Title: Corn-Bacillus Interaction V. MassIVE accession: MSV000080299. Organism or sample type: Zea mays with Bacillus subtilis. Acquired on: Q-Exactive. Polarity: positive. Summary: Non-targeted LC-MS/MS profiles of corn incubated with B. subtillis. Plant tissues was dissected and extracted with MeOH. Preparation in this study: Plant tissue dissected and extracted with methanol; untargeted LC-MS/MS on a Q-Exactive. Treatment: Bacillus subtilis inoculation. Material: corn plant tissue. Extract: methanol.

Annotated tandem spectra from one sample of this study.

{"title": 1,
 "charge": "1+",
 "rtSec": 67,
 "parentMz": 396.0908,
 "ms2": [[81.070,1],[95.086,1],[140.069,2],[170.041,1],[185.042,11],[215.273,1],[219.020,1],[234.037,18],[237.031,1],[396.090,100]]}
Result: Ion C15H19NNaO10+, likely [M+Na]+ of C15H19NO10; structure open. (p = 0.92).
Fragment ions: 396.090 precursor; 234.037 C9H9NNaO5+ (C6H10O5 lost); 185.042 C6H10NaO5+; 95.086 C7H11+; 81.070 C6H9+
Candidates for C15H19NO10 [M+Na]+, with the chance of each: DIMBOA + O-Hex, COc1ccc2c(c1)OC(OC1OC(CO)C(O)C(O)C1O)C(=O)N2O (22%); COC(=O)CC(C=CC(=O)O)=C(C#N)OC1OC(CO)C(O)C(O)C1O (8%); not listed (70%)

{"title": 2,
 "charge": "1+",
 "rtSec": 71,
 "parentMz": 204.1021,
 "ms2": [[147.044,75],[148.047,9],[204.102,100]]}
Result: Composition C12H14NO2+; not identified further. (p = 0.99).
Fragment ions: 204.102 precursor; 147.044 C9H7O2+ (C3H7N lost)

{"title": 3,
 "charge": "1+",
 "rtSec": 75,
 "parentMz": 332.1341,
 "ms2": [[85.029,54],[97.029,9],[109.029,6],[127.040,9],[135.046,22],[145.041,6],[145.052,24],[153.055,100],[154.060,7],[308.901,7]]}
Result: Composition C14H22NO8+; not identified further. (p = 0.98).
Fragment ions: 153.055 C8H9O3+ (C6H13NO5 lost); 127.040 C6H7O3+; 109.029 C6H5O2+; 97.029 C5H5O2+; 85.029 C4H5O2+
